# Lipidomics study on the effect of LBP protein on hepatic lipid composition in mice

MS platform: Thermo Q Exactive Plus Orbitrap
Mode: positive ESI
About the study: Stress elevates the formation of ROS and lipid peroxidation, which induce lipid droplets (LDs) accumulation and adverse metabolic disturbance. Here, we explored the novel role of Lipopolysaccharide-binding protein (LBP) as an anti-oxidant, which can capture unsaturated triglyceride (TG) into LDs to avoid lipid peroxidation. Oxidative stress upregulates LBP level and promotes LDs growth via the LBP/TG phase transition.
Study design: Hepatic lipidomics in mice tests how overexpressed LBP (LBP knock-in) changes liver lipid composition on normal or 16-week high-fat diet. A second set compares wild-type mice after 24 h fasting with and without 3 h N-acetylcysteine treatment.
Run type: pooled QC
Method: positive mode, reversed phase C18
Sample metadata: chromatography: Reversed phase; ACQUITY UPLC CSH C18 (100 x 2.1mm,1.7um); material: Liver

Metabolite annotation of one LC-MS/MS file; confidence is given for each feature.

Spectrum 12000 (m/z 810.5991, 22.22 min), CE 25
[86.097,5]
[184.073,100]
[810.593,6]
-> Ion C46H85NO8P+, likely [M+H]+ of C46H84NO8P; structure open. Class: Glycerophospholipids.
Peak formulas, by exact mass: 810.593: precursor; 184.073: C5H15NO4P+; 86.097: C5H12N+

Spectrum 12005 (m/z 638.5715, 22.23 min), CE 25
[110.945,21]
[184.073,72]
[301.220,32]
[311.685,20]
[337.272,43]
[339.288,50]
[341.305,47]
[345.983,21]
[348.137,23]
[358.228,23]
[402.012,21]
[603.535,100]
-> diacylglycerol; DG 36:2; C39H72O5; [M+NH4]+.
Peak formulas, by exact mass: 603.535: C39H71O4+ (H2O + NH3 lost); 341.305: C21H41O3+

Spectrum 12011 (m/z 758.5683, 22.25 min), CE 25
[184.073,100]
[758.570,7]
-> [M+H]+ of PC 34:2, C42H80NO8P.
Peak formulas, by exact mass: 758.570: precursor; 184.073: C5H15NO4P+

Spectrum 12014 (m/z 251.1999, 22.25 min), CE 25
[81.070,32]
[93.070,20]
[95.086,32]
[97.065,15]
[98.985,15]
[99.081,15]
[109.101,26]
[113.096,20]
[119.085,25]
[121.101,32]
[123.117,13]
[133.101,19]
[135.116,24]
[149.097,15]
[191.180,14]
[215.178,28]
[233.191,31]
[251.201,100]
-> Ion formula C16H27O2+; adduct and structure open.
Peak formulas, by exact mass: 251.201: precursor; 233.191: C16H25O+ (H2O lost); 191.180: C14H23+ (C2H4O2 lost); 149.097: C10H13O+ (C6H14O lost); 135.116: C10H15+ (C6H12O2 lost); 133.101: C10H13+ (C6H14O2 lost); 123.117: C9H15+ (C7H12O2 lost); 121.101: C9H13+ (C7H14O2 lost); 119.085: C9H11+ (C7H16O2 lost); 113.096: C7H13O+ (C9H14O lost); 109.101: C8H13+ (C8H14O2 lost); 99.081: C6H11O+ (C10H16O lost); 97.065: C6H9O+ (C10H18O lost); 95.086: C7H11+ (C9H16O2 lost); 93.070: C7H9+ (C9H18O2 lost); 81.070: C6H9+ (C10H18O2 lost)

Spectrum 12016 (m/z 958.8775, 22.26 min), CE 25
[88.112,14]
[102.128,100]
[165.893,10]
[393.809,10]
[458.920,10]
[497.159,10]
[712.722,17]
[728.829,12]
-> Ion formula C61H116NO6+; adduct and structure open.
Peak formulas, by exact mass: 712.722: C45H94NO4+

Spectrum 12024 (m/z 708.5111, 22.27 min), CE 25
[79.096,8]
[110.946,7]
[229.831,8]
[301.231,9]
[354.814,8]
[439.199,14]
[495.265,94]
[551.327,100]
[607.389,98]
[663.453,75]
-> No annotation.

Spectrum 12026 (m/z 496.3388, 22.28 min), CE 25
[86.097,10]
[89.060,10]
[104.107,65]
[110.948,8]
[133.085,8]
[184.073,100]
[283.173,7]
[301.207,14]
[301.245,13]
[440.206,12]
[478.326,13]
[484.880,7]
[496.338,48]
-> Level 3: LPC 16:0 | C24H50NO7P | [M+H]+. Branching and the place of the chain on the backbone are not determined.
Peak formulas, by exact mass: 496.338: precursor; 184.073: C5H15NO4P+; 104.107: C5H14NO+; 86.097: C5H12N+

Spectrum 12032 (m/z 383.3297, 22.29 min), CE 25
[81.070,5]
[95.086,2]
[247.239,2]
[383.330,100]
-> Ion formula C27H43O+; adduct and structure open. Class: Steroids and steroid derivatives.
Candidates, with the chance of each: 3,5-cholestadien-7-one, CC(C)CCCC(C)C1CCC2C3C(=O)C=C4C=CCCC4(C)C3CCC12C as [M+H]+: 0.33; CC(C)CCCC(C)C1CCC2C3C(C=O)=C4C=CCCC4(C)C3CCC12C as [M+H]+: 0.07; CC(C)CCCC(C)C1CCC2C3C(O)C4OC45CC(O)CCC5(C)C3CCC12C as [M+H-2H2O]+: 0.05; something else: 0.55
Peak formulas, by exact mass: 383.330: precursor; 95.086: C7H11+; 81.070: C6H9+
